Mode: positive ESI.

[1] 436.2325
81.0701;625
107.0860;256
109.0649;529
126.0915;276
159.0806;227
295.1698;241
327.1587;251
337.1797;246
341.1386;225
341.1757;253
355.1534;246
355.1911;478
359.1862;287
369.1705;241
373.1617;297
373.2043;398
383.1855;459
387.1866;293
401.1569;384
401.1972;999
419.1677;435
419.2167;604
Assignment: The ion is C23H34NO7+. Retention 7.3 min.
Fragment ions: 81.0701 C6H9+; 107.0860 C8H11+; 109.0649 C7H9O+; 159.0806 C11H11O+; 295.1698 C20H23O2+ loss of C3H11NO5; 327.1587 C20H23O4+ loss of C3H11NO3; 337.1797 C22H25O3+ loss of CH9NO4; 341.1386 C20H21O5+ loss of C3H13NO2; 341.1757 C21H25O4+ loss of C2H9NO3; 355.1534 C21H23O5+ loss of C2H11NO2; 355.1911 C22H27O4+ loss of CH7NO3; 359.1862 C21H27O5+ loss of C2H7NO2; 369.1705 C22H25O5+ loss of CH9NO2; 383.1855 C23H27O5+ loss of 2 H2O + NH3; 401.1972 C23H29O6+ loss of H2O + NH3

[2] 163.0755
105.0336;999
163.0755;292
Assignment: The ion is C10H11O2+. Retention 7.5 min.
Fragment ions: 105.0336 C7H5O+ loss of C3H6O; 163.0755 precursor

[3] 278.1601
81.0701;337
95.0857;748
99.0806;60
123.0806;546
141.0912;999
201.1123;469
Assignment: The ion is C12H24NO6+. Retention 7.5 min.
Fragment ions: 81.0701 C6H9+ loss of C6H15NO6; 95.0857 C7H11+ loss of C5H13NO6; 99.0806 C6H11O+ loss of C6H13NO5; 123.0806 C8H11O+ loss of C4H13NO5; 141.0912 C8H13O2+ loss of C4H11NO4; 201.1123 C10H17O4+ loss of C2H7NO2

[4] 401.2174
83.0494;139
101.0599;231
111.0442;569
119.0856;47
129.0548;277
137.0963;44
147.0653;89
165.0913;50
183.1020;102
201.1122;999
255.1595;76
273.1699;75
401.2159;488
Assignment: The ion is C20H33O8+. Retention 7.6 min.
Fragment ions: 83.0494 C5H7O+; 101.0599 C5H9O2+; 111.0442 C6H7O2+; 119.0856 C9H11+; 129.0548 C6H9O3+; 137.0963 C9H13O+; 147.0653 C6H11O4+; 165.0913 C10H13O2+; 183.1020 C10H15O3+; 201.1122 C10H17O4+; 255.1595 C14H23O4+ loss of C6H10O4; 273.1699 C14H25O5+ loss of C6H8O3; 401.2159 precursor

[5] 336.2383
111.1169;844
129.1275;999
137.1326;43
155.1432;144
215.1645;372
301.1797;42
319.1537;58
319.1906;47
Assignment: Ion C16H34NO6+, likely [M+NH4]+ of C16H30O6; structure open. Retention 8.1 min.
Fragment ions: 111.1169 C8H15+; 129.1275 C8H17O+; 137.1326 C10H17+ loss of C6H17NO6; 155.1432 C10H19O+ loss of C6H15NO5; 215.1645 C12H23O3+ loss of C4H11NO3

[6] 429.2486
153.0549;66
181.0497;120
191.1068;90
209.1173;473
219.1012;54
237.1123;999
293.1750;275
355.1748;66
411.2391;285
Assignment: The ion is C22H37O8+. Retention 8.1 min.
Fragment ions: 153.0549 C8H9O3+; 181.0497 C9H9O4+; 191.1068 C12H15O2+; 209.1173 C12H17O3+; 219.1012 C13H15O3+; 237.1123 C13H17O4+ loss of C9H20O4; 293.1750 C17H25O4+ loss of C5H12O4; 355.1748 C18H27O7+ loss of C4H10O; 411.2391 C22H35O7+ loss of H2O

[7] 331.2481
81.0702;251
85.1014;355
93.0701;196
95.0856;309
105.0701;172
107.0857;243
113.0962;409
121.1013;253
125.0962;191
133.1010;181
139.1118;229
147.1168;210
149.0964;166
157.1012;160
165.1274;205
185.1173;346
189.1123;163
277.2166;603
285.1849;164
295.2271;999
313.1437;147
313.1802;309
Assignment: Ion C18H35O5+, likely [M+H]+ of C18H34O5; structure open. Retention 8.1 min.
Fragment ions: 81.0702 C6H9+; 85.1014 C6H13+; 93.0701 C7H9+; 95.0856 C7H11+; 105.0701 C8H9+; 107.0857 C8H11+; 113.0962 C7H13O+; 121.1013 C9H13+; 125.0962 C8H13O+; 133.1010 C10H13+ loss of C8H22O5; 139.1118 C9H15O+ loss of C9H20O4; 147.1168 C11H15+ loss of C7H20O5; 149.0964 C10H13O+ loss of C8H22O4; 157.1012 C12H13+ loss of C6H22O5; 165.1274 C11H17O+ loss of C7H18O4; 185.1173 C10H17O3+ loss of C8H18O2; 189.1123 C9H17O4+ loss of C9H18O; 277.2166 C18H29O2+ loss of 3 H2O; 295.2271 C18H31O3+ loss of 2 H2O

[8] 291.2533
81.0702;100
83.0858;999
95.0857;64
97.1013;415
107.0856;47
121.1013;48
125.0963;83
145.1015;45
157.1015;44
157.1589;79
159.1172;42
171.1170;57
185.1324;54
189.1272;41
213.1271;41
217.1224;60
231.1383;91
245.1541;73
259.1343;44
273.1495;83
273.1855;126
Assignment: Ion C16H35O4+, likely [M+H]+ of C16H34O4; structure open. Retention 8.5 min.
Fragment ions: 81.0702 C6H9+; 83.0858 C6H11+; 95.0857 C7H11+ loss of C9H24O4; 97.1013 C7H13+ loss of C9H22O4; 107.0856 C8H11+ loss of C8H24O4; 121.1013 C9H13+ loss of C7H22O4; 125.0963 C8H13O+ loss of C8H22O3; 157.1589 C10H21O+ loss of C6H14O3

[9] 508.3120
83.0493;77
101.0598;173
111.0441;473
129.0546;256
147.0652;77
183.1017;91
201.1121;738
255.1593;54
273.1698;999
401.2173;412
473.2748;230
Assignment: Ion C24H46NO10+, likely [M+NH4]+ of C24H42O10; structure open. Retention 8.6 min.
Fragment ions: 83.0493 C5H7O+; 101.0598 C5H9O2+; 111.0441 C6H7O2+; 129.0546 C6H9O3+; 147.0652 C6H11O4+; 183.1017 C10H15O3+; 201.1121 C10H17O4+; 255.1593 C14H23O4+; 273.1698 C14H25O5+; 473.2748 C24H41O9+ loss of H2O + NH3
Possible structures for C24H42O10 [M+NH4]+ (probability): O=C(CCCCC(=O)OCCCCOC(=O)CCCCC(=O)OCCCCO)OCCCCO 0.40; other 0.60

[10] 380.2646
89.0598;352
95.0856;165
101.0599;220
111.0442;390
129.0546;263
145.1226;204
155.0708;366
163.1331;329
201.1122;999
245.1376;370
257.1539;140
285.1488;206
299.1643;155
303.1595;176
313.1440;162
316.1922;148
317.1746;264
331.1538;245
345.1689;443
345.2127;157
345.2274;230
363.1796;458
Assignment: Ion C18H38NO7+, likely [M+NH4]+ of C18H34O7; structure open. Retention 8.7 min.
Fragment ions: 89.0598 C4H9O2+; 95.0856 C7H11+; 101.0599 C5H9O2+; 111.0442 C6H7O2+; 129.0546 C6H9O3+; 145.1226 C8H17O2+; 155.0708 C8H11O3+; 163.1331 C8H19O3+; 201.1122 C10H17O4+ loss of C8H21NO3; 345.2274 C18H33O6+ loss of H2O + NH3

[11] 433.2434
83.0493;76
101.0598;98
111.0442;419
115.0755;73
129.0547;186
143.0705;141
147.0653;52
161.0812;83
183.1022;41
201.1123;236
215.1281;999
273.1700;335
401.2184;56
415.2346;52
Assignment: Ion C21H37O9+, likely [M+H]+ of C21H36O9; structure open. Retention 9.1 min.
Fragment ions: 83.0493 C5H7O+; 101.0598 C5H9O2+; 111.0442 C6H7O2+; 115.0755 C6H11O2+; 129.0547 C6H9O3+; 143.0705 C7H11O3+; 147.0653 C6H11O4+; 161.0812 C7H13O4+; 183.1022 C10H15O3+; 201.1123 C10H17O4+; 215.1281 C11H19O4+; 273.1700 C14H25O5+ loss of C7H12O4; 401.2184 C20H33O8+ loss of CH4O

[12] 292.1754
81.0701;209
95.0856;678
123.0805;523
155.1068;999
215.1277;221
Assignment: The ion is C13H26NO6+. Retention 9.2 min.
Fragment ions: 81.0701 C6H9+; 95.0856 C7H11+ loss of C6H15NO6; 123.0805 C8H11O+ loss of C5H15NO5; 155.1068 C9H15O2+ loss of C4H11NO4; 215.1277 C11H19O4+ loss of C2H7NO2

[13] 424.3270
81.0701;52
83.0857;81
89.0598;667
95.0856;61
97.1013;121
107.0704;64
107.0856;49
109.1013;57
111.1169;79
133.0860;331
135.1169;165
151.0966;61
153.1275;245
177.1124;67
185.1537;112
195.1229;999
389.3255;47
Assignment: Ion C21H46NO7+, likely [M+NH4]+ of C21H42O7; structure open. Retention 9.7 min.
Fragment ions: 81.0701 C6H9+; 83.0857 C6H11+; 89.0598 C4H9O2+; 95.0856 C7H11+; 97.1013 C7H13+; 107.0704 C4H11O3+; 107.0856 C8H11+; 109.1013 C8H13+; 111.1169 C8H15+; 133.0860 C6H13O3+; 135.1169 C10H15+; 151.0966 C6H15O4+; 153.1275 C10H17O+; 177.1124 C8H17O4+; 185.1537 C11H21O2+; 195.1229 C8H19O5+

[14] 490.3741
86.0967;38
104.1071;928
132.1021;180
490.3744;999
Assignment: The ion is C26H52NO7+. Retention 10.0 min.
Fragment ions: 86.0967 C5H12N+; 104.1071 C5H14NO+; 132.1021 C6H14NO2+; 490.3744 precursor

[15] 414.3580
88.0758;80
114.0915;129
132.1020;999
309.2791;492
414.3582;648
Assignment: The ion is C24H48NO4+. Class: Fatty Acyls. Retention 10.1 min.
Fragment ions: 88.0758 C4H10NO+; 114.0915 C6H12NO+; 132.1020 C6H14NO2+; 309.2791 C20H37O2+ loss of C4H11NO2; 414.3582 precursor

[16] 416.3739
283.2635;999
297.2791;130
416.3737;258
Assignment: Tentative composition C24H50NO4+. Retention 10.2 min.
Fragment ions: 283.2635 C18H35O2+ loss of C6H15NO2; 297.2791 C19H37O2+ loss of C5H13NO2; 416.3737 precursor

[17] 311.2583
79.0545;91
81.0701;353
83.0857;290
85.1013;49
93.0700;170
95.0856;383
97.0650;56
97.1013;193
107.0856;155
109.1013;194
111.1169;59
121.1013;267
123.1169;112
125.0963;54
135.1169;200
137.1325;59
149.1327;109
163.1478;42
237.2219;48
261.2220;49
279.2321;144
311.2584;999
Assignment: The ion is C19H35O3+. Retention 10.3 min.
Fragment ions: 79.0545 C6H7+; 81.0701 C6H9+; 83.0857 C6H11+; 85.1013 C6H13+; 93.0700 C7H9+; 95.0856 C7H11+; 97.0650 C6H9O+; 97.1013 C7H13+; 107.0856 C8H11+; 109.1013 C8H13+; 111.1169 C8H15+; 121.1013 C9H13+ loss of C10H22O3; 123.1169 C9H15+ loss of C10H20O3; 125.0963 C8H13O+ loss of C11H22O2; 135.1169 C10H15+ loss of C9H20O3; 137.1325 C10H17+ loss of C9H18O3; 149.1327 C11H17+ loss of C8H18O3; 163.1478 C12H19+ loss of C7H16O3; 237.2219 C16H29O+ loss of C3H6O2; 261.2220 C18H29O+ loss of CH6O2; 279.2321 C18H31O2+ loss of CH4O; 311.2584 precursor

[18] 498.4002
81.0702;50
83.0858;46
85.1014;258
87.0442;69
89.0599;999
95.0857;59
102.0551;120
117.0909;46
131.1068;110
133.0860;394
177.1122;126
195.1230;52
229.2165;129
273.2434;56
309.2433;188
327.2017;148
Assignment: Ion C25H56NO8+, likely [M+NH4]+ of C25H52O8; structure open. Retention 10.4 min.
Fragment ions: 81.0702 C6H9+; 83.0858 C6H11+; 85.1014 C6H13+; 87.0442 C4H7O2+; 89.0599 C4H9O2+; 95.0857 C7H11+; 117.0909 C6H13O2+; 131.1068 C7H15O2+; 133.0860 C6H13O3+; 177.1122 C8H17O4+; 195.1230 C8H19O5+; 229.2165 C14H29O2+; 273.2434 C16H33O3+; 327.2017 C14H31O8+ loss of C11H25N

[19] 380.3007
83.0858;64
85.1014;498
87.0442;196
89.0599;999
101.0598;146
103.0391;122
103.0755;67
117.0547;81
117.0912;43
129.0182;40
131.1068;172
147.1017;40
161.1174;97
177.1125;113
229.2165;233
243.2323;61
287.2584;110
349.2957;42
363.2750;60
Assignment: Ion C19H42NO6+, likely [M+NH4]+ of C19H38O6; structure open. Retention 10.5 min.
Fragment ions: 83.0858 C6H11+; 85.1014 C6H13+; 87.0442 C4H7O2+; 89.0599 C4H9O2+; 101.0598 C5H9O2+; 103.0391 C4H7O3+; 103.0755 C5H11O2+; 117.0547 C5H9O3+; 117.0912 C6H13O2+; 129.0182 C5H5O4+; 131.1068 C7H15O2+; 147.1017 C7H15O3+; 161.1174 C8H17O3+; 177.1125 C8H17O4+; 229.2165 C14H29O2+ loss of C5H13NO4; 243.2323 C15H31O2+ loss of C4H11NO4; 287.2584 C17H35O3+ loss of C2H7NO3; 363.2750 C19H39O6+ loss of NH3

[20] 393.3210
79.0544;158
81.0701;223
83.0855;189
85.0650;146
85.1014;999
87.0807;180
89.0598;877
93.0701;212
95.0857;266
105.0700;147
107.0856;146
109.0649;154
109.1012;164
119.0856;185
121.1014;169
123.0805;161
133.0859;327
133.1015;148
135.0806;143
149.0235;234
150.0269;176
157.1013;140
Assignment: Ion C21H45O6+, likely [M+H]+ of C21H44O6; structure open. Retention 10.5 min.
Fragment ions: 79.0544 C6H7+; 81.0701 C6H9+; 83.0855 C6H11+; 85.0650 C5H9O+; 85.1014 C6H13+; 87.0807 C5H11O+; 93.0701 C7H9+; 95.0857 C7H11+; 105.0700 C8H9+; 107.0856 C8H11+; 109.0649 C7H9O+; 109.1012 C8H13+; 119.0856 C9H11+; 121.1014 C9H13+; 123.0805 C8H11O+; 133.1015 C10H13+; 135.0806 C9H11O+; 157.1013 C12H13+

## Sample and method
Source given for the study: Ocean Environmental Samples
Mass spectrometer: Q Exactive
Method: Q Exactive
Study: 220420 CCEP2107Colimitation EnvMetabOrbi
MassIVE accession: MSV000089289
